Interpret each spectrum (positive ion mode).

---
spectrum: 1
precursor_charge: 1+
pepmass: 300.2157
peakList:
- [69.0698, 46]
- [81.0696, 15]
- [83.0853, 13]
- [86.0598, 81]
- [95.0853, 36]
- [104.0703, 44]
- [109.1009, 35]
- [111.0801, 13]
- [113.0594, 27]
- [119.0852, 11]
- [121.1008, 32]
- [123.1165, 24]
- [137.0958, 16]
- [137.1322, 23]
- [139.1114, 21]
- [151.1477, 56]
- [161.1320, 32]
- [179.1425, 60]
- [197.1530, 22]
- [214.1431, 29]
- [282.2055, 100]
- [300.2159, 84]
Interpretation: Ion formula C16H30NO4+; adduct and structure open. It comes off at 3.8 min.
Assigned peaks: 300.2159 C16H30NO4+ (precursor); 282.2055 C16H28NO3+; 214.1431 C11H20NO3+; 197.1530 C12H21O2+; 179.1425 C12H19O+; 161.1320 C12H17+; 151.1477 C11H19+; 139.1114 C9H15O+; 137.1322 C10H17+; 137.0958 C9H13O+; 119.0852 C9H11+; 113.0594 C6H9O2+; 111.0801 C7H11O+; 109.1009 C8H13+; 104.0703 C4H10NO2+; 95.0853 C7H11+; 86.0598 C4H8NO+; 83.0853 C6H11+; 81.0696 C6H9+; 69.0698 C5H9+

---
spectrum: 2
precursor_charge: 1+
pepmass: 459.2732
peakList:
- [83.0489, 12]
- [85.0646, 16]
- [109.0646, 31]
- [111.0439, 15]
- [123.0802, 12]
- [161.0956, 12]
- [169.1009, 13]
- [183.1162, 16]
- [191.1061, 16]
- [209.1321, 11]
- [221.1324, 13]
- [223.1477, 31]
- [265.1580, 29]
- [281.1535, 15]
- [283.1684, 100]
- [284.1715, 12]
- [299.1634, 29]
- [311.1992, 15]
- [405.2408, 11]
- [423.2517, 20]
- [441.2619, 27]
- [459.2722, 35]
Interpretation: Ion formula C27H39O6+; adduct and structure open. Likely class: Steroids and steroid derivatives. It comes off at 3.7 min.
Assigned peaks: 459.2722 C27H39O6+ (precursor); 441.2619 C27H37O5+; 423.2517 C27H35O4+; 405.2408 C27H33O3+; 311.1992 C21H27O2+; 299.1634 C19H23O3+; 283.1684 C19H23O2+; 281.1535 C19H21O2+; 265.1580 C19H21O+; 223.1477 C17H19+; 221.1324 C17H17+; 209.1321 C16H17+; 191.1061 C12H15O2+; 183.1162 C14H15+; 169.1009 C13H13+; 161.0956 C11H13O+; 123.0802 C8H11O+; 111.0439 C6H7O2+; 109.0646 C7H9O+; 85.0646 C5H9O+; 83.0489 C5H7O+

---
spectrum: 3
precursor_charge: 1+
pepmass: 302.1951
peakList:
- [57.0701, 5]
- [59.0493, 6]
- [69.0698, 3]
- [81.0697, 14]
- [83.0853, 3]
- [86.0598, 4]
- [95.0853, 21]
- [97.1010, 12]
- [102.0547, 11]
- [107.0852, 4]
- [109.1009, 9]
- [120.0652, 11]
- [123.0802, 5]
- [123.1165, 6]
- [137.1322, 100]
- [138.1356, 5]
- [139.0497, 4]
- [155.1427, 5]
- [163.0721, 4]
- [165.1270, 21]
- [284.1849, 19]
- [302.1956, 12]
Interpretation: Ion C15H28NO5+, likely [M+H]+ of C15H27NO5; structure open. It comes off at 3.7 min.
Assigned peaks: 302.1956 C15H28NO5+ (precursor); 284.1849 C15H26NO4+; 165.1270 C11H17O+; 155.1427 C10H19O+; 137.1322 C10H17+; 123.0802 C8H11O+; 120.0652 C4H10NO3+; 109.1009 C8H13+; 102.0547 C4H8NO2+; 97.1010 C7H13+; 95.0853 C7H11+; 86.0598 C4H8NO+; 81.0697 C6H9+; 59.0493 C3H7O+; 57.0701 C4H9+

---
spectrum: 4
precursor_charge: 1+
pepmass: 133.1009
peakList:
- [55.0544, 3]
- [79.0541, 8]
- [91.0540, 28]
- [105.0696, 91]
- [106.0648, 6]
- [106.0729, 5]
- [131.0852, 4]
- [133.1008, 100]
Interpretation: Ion formula C10H13+; adduct and structure open. It comes off at 3.7 min.
Assigned peaks: 133.1008 C10H13+ (precursor); 105.0696 C8H9+; 91.0540 C7H7+; 79.0541 C6H7+

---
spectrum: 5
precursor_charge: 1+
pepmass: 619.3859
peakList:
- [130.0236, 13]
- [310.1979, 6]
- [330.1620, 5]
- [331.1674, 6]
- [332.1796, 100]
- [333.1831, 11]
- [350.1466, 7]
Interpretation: Unassigned. It comes off at 3.8 min.

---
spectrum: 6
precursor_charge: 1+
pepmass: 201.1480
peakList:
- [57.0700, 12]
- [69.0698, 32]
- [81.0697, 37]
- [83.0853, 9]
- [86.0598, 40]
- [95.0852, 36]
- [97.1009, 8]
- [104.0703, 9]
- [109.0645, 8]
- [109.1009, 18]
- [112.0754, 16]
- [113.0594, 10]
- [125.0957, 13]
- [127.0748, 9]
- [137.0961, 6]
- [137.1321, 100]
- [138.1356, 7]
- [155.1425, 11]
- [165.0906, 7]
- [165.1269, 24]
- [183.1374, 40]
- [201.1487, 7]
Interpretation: Ion C11H21O3+, likely [M+H]+ of C11H20O3; structure open. It comes off at 3.8 min.
Assigned peaks: 201.1487 C11H21O3+ (precursor); 183.1374 C11H19O2+; 165.1269 C11H17O+; 155.1425 C10H19O+; 137.1321 C10H17+; 137.0961 C9H13O+; 127.0748 C7H11O2+; 125.0957 C8H13O+; 113.0594 C6H9O2+; 109.1009 C8H13+; 109.0645 C7H9O+; 97.1009 C7H13+; 95.0852 C7H11+; 83.0853 C6H11+; 81.0697 C6H9+; 69.0698 C5H9+; 57.0700 C4H9+

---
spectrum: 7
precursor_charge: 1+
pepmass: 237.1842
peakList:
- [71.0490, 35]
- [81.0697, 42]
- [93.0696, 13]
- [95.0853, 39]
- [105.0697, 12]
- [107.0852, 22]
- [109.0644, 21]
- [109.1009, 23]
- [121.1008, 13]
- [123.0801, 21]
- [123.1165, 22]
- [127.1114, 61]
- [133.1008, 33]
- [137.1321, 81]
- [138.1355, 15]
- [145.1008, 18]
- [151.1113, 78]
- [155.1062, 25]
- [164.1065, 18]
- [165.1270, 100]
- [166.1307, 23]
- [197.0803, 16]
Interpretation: Ion formula C15H25O2+; adduct and structure open. It comes off at 3.7 min.
Assigned peaks: 165.1270 C11H17O+; 155.1062 C9H15O2+; 151.1113 C10H15O+; 137.1321 C10H17+; 133.1008 C10H13+; 127.1114 C8H15O+; 123.0801 C8H11O+; 109.1009 C8H13+; 109.0644 C7H9O+; 107.0852 C8H11+; 105.0697 C8H9+; 95.0853 C7H11+; 93.0696 C7H9+; 81.0697 C6H9+; 71.0490 C4H7O+

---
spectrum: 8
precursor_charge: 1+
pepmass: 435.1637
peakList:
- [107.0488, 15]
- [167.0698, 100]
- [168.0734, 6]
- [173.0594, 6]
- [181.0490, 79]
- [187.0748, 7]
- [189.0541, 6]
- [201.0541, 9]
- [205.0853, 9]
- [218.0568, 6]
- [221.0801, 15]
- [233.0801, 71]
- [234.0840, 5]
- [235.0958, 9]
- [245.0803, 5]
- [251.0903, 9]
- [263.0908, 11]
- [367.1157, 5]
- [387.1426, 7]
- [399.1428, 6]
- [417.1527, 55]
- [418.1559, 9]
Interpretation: Ion C22H27O9+, likely [M+H]+ of C22H26O9; structure open. Likely class: Furanoid lignans. It comes off at 3.7 min.
Assigned peaks: 417.1527 C22H25O8+; 399.1428 C22H23O7+; 387.1426 C21H23O7+; 367.1157 C21H19O6+; 263.0908 C14H15O5+; 251.0903 C13H15O5+; 245.0803 C14H13O4+; 235.0958 C13H15O4+; 233.0801 C13H13O4+; 221.0801 C12H13O4+; 205.0853 C12H13O3+; 201.0541 C12H9O3+; 189.0541 C11H9O3+; 187.0748 C12H11O2+; 181.0490 C9H9O4+; 173.0594 C11H9O2+; 167.0698 C9H11O3+; 107.0488 C7H7O+
Possible structures for C22H26O9 [M+H]+ (probability): Ciwujiatone, COc1cc(C(=O)C2COC(c3cc(OC)c(O)c(OC)c3)C2CO)cc(OC)c1O, p=0.45; COc1cc(C2OCC3C2COC3(O)c2cc(OC)c(O)c(OC)c2)cc(OC)c1O (in silico), p=0.03; not listed, p=0.52

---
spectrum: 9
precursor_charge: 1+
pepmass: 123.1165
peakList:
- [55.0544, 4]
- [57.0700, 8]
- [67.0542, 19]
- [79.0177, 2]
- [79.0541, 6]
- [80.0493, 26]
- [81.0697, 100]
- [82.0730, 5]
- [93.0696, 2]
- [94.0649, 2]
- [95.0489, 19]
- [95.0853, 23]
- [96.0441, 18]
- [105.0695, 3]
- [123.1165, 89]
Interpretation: Ion formula C9H15+; adduct and structure open. It comes off at 3.8 min.
Assigned peaks: 95.0853 C7H11+; 81.0697 C6H9+; 79.0541 C6H7+; 67.0542 C5H7+; 57.0700 C4H9+

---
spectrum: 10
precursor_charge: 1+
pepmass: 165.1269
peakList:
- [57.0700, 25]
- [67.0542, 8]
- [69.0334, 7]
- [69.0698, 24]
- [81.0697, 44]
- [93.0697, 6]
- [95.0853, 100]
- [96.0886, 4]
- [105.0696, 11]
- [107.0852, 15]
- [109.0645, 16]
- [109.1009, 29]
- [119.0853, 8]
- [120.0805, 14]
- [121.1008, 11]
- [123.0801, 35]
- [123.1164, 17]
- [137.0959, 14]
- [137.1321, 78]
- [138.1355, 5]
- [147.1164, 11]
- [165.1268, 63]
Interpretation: Level 4: C11H17O+. Possibly an in-source product of scan 6. It comes off at 3.8 min.
Assigned peaks: 165.1268 C11H17O+ (precursor); 147.1164 C11H15+; 137.1321 C10H17+; 137.0959 C9H13O+; 123.0801 C8H11O+; 119.0853 C9H11+; 109.1009 C8H13+; 109.0645 C7H9O+; 107.0852 C8H11+; 105.0696 C8H9+; 95.0853 C7H11+; 93.0697 C7H9+; 81.0697 C6H9+; 69.0698 C5H9+; 69.0334 C4H5O+; 67.0542 C5H7+; 57.0700 C4H9+

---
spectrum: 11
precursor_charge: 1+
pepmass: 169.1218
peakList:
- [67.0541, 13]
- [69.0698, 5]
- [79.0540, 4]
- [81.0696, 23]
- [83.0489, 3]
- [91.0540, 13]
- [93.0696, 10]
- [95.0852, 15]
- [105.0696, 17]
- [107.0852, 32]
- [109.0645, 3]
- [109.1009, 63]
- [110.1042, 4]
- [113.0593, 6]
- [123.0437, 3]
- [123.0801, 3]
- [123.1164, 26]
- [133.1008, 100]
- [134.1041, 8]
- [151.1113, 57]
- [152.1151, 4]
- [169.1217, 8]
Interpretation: Ion formula C10H17O2+; adduct and structure open. Likely class: Lactones. It comes off at 3.6 min.
Assigned peaks: 169.1217 C10H17O2+ (precursor); 151.1113 C10H15O+; 133.1008 C10H13+; 113.0593 C6H9O2+; 109.1009 C8H13+; 107.0852 C8H11+; 105.0696 C8H9+; 95.0852 C7H11+; 93.0696 C7H9+; 91.0540 C7H7+; 81.0696 C6H9+; 79.0540 C6H7+; 69.0698 C5H9+; 67.0541 C5H7+

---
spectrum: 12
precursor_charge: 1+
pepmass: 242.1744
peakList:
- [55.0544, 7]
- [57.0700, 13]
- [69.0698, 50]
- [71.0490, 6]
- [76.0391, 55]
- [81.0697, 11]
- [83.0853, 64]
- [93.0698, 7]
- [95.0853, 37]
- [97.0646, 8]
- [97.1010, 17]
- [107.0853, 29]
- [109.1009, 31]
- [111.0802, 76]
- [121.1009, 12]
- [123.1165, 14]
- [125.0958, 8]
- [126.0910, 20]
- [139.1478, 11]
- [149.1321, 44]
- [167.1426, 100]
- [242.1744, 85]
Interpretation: Ion formula C13H24NO3+; adduct and structure open. It comes off at 3.7 min.
Assigned peaks: 242.1744 C13H24NO3+ (precursor); 167.1426 C11H19O+; 149.1321 C11H17+; 139.1478 C10H19+; 126.0910 C7H12NO+; 125.0958 C8H13O+; 111.0802 C7H11O+; 109.1009 C8H13+; 107.0853 C8H11+; 97.1010 C7H13+; 97.0646 C6H9O+; 95.0853 C7H11+; 93.0698 C7H9+; 83.0853 C6H11+; 81.0697 C6H9+; 76.0391 C2H6NO2+; 71.0490 C4H7O+; 69.0698 C5H9+; 57.0700 C4H9+; 55.0544 C4H7+

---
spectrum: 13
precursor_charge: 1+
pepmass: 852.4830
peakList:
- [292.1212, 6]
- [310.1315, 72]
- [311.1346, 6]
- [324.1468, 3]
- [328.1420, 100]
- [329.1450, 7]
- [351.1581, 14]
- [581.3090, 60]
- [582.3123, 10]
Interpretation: No confident match or formula. It comes off at 3.8 min.

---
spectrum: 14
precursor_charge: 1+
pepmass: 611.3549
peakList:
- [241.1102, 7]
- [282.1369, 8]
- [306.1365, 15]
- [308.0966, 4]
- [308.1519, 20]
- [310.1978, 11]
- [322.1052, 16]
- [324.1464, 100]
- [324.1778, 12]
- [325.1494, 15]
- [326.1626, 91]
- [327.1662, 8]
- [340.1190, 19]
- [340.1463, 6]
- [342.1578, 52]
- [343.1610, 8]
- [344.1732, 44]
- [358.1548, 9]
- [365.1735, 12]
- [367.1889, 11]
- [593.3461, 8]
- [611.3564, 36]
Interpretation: No annotation. It comes off at 3.8 min.

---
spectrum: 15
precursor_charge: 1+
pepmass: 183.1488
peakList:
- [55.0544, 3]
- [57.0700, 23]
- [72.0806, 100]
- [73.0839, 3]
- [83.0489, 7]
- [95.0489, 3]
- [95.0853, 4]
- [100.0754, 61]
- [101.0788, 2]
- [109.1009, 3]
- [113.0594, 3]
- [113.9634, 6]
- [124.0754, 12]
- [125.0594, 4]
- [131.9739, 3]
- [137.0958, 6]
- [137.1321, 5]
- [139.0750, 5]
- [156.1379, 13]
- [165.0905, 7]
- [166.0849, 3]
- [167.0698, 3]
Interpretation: Ion formula C10H19N2O+; adduct and structure open. It comes off at 3.7 min.
Assigned peaks: 156.1379 C9H18NO+; 137.0958 C9H13O+; 124.0754 C7H10NO+; 100.0754 C5H10NO+; 83.0489 C5H7O+; 72.0806 C4H10N+; 57.0700 C4H9+

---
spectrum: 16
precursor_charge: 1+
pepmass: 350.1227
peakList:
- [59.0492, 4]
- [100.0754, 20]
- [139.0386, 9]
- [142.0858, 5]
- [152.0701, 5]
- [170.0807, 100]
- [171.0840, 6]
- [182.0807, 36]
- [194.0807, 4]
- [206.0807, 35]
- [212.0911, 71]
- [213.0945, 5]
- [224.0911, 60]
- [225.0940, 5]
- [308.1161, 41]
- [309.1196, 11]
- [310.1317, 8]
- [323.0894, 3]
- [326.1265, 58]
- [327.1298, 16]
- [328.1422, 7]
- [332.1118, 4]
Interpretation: Ion C17H20NO7+, likely [M+H]+ of C17H19NO7; structure open. It comes off at 3.7 min.
Assigned peaks: 224.0911 C11H14NO4+; 212.0911 C10H14NO4+; 206.0807 C11H12NO3+; 182.0807 C9H12NO3+; 170.0807 C8H12NO3+; 152.0701 C8H10NO2+; 142.0858 C7H12NO2+; 139.0386 C7H7O3+; 100.0754 C5H10NO+; 59.0492 C3H7O+

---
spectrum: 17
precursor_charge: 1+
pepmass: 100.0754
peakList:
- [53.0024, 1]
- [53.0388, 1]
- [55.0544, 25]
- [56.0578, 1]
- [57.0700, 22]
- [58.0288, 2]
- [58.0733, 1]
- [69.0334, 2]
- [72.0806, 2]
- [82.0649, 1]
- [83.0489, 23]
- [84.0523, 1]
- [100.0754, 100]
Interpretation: Ion formula C5H10NO+; adduct and structure open. Co-elutes with scan 15, which gives this ion as a fragment: possibly formed in the source. It comes off at 3.6 min.
Assigned peaks: 100.0754 C5H10NO+ (precursor); 83.0489 C5H7O+; 72.0806 C4H10N+; 69.0334 C4H5O+; 58.0288 C2H4NO+; 57.0700 C4H9+; 55.0544 C4H7+

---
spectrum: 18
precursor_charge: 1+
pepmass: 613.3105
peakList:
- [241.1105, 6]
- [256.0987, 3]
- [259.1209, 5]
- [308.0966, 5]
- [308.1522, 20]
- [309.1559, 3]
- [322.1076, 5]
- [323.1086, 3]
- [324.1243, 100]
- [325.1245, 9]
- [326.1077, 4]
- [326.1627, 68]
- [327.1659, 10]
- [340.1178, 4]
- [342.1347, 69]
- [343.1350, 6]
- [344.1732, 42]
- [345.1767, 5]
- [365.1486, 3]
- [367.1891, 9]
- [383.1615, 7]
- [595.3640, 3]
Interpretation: No annotation. It comes off at 3.8 min.

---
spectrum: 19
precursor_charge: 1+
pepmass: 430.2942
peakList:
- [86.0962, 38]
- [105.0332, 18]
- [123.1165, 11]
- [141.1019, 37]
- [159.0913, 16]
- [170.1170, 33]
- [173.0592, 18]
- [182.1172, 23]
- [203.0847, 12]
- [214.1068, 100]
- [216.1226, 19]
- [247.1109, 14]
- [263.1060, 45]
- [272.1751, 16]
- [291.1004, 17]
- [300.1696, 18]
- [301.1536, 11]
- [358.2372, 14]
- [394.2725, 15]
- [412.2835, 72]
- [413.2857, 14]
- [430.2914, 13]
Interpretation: Ion formula C26H40NO4+; adduct and structure open. It comes off at 3.8 min.
Assigned peaks: 430.2914 C26H40NO4+ (precursor); 412.2835 C26H38NO3+; 394.2725 C26H36NO2+; 358.2372 C22H32NO3+; 216.1226 C10H18NO4+; 214.1068 C10H16NO4+; 203.0847 C16H11+; 182.1172 C10H16NO2+; 173.0592 C11H9O2+; 170.1170 C9H16NO2+; 105.0332 C7H5O+; 86.0962 C5H12N+

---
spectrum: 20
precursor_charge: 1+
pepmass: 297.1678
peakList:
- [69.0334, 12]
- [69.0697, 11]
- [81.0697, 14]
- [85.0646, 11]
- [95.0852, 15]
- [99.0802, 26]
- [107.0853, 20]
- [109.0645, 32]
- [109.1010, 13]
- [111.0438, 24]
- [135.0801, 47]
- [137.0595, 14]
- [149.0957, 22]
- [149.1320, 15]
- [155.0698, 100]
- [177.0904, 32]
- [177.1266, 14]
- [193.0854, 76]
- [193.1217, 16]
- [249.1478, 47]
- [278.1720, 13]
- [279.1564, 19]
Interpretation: Ion formula C16H25O5+; adduct and structure open. This ion alone may not settle the call. It comes off at 3.7 min.
Assigned peaks: 249.1478 C15H21O3+; 193.1217 C12H17O2+; 193.0854 C11H13O3+; 177.1266 C12H17O+; 177.0904 C11H13O2+; 155.0698 C8H11O3+; 149.1320 C11H17+; 149.0957 C10H13O+; 137.0595 C8H9O2+; 135.0801 C9H11O+; 111.0438 C6H7O2+; 109.1010 C8H13+; 109.0645 C7H9O+; 107.0853 C8H11+; 99.0802 C6H11O+; 95.0852 C7H11+; 85.0646 C5H9O+; 81.0697 C6H9+; 69.0697 C5H9+; 69.0334 C4H5O+

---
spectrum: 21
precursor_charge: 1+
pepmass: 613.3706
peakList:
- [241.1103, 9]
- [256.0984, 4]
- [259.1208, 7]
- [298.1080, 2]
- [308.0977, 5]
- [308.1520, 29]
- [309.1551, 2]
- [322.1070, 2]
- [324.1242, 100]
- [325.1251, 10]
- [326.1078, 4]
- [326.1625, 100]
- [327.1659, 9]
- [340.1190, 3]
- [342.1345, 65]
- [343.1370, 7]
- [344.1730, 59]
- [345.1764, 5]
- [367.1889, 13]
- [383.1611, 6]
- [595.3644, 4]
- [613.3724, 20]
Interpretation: Unknown. It comes off at 3.8 min.

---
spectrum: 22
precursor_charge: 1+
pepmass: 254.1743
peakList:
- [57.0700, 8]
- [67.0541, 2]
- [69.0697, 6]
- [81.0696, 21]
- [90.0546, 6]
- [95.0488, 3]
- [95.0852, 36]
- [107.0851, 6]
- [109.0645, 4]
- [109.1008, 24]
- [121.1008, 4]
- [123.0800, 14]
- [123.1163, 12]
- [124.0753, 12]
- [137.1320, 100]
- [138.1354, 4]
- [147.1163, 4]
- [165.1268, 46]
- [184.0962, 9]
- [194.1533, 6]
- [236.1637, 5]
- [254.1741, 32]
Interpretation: Ion formula C14H24NO3+; adduct and structure open. It comes off at 3.8 min.
Assigned peaks: 254.1741 C14H24NO3+ (precursor); 236.1637 C14H22NO2+; 194.1533 C12H20NO+; 184.0962 C9H14NO3+; 165.1268 C11H17O+; 147.1163 C11H15+; 137.1320 C10H17+; 124.0753 C7H10NO+; 123.0800 C8H11O+; 109.1008 C8H13+; 109.0645 C7H9O+; 107.0851 C8H11+; 95.0852 C7H11+; 90.0546 C3H8NO2+; 81.0696 C6H9+; 69.0697 C5H9+; 57.0700 C4H9+

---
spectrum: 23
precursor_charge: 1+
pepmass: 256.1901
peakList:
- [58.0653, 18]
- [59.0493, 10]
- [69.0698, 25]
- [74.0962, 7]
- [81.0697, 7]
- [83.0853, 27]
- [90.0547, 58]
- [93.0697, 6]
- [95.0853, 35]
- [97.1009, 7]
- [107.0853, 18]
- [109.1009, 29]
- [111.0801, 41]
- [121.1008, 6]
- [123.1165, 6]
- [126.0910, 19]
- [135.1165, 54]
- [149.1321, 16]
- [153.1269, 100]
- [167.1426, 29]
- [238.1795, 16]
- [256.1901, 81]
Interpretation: Ion formula C14H26NO3+; adduct and structure open. It comes off at 3.6 min.
Assigned peaks: 256.1901 C14H26NO3+ (precursor); 238.1795 C14H24NO2+; 167.1426 C11H19O+; 153.1269 C10H17O+; 149.1321 C11H17+; 135.1165 C10H15+; 126.0910 C7H12NO+; 111.0801 C7H11O+; 109.1009 C8H13+; 107.0853 C8H11+; 97.1009 C7H13+; 95.0853 C7H11+; 93.0697 C7H9+; 90.0547 C3H8NO2+; 83.0853 C6H11+; 81.0697 C6H9+; 74.0962 C4H12N+; 69.0698 C5H9+; 59.0493 C3H7O+; 58.0653 C3H8N+

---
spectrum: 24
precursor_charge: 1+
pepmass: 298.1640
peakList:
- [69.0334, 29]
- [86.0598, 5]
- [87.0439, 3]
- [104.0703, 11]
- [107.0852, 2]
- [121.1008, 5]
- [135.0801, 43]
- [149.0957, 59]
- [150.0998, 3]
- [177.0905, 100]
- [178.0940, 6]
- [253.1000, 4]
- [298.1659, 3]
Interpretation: Ion formula C15H24NO5+; adduct and structure open. It comes off at 3.6 min.
Assigned peaks: 298.1659 C15H24NO5+ (precursor); 177.0905 C11H13O2+; 149.0957 C10H13O+; 135.0801 C9H11O+; 104.0703 C4H10NO2+; 86.0598 C4H8NO+; 69.0334 C4H5O+

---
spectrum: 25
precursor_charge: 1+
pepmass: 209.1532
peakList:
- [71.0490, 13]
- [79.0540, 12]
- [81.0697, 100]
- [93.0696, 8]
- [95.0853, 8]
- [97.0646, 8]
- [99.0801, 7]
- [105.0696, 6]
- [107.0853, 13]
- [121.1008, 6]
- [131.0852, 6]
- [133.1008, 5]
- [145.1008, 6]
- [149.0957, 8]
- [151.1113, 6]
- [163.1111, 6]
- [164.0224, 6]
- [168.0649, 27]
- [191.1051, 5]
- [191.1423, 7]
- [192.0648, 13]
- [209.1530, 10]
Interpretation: Ion formula C13H21O2+; adduct and structure open. It comes off at 3.7 min.
Assigned peaks: 209.1530 C13H21O2+ (precursor); 191.1423 C13H19O+; 163.1111 C11H15O+; 151.1113 C10H15O+; 149.0957 C10H13O+; 145.1008 C11H13+; 133.1008 C10H13+; 131.0852 C10H11+; 107.0853 C8H11+; 105.0696 C8H9+; 99.0801 C6H11O+; 97.0646 C6H9O+; 95.0853 C7H11+; 93.0696 C7H9+; 81.0697 C6H9+; 79.0540 C6H7+; 71.0490 C4H7O+

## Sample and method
Organism: Alternaria
Instrument: Q Exactive
Time: 3 weeks
Material: fungal culture extract
Extract: ethyl acetate
Method: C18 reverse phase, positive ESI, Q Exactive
Project: Chemical and Genetic Fungal Diversity
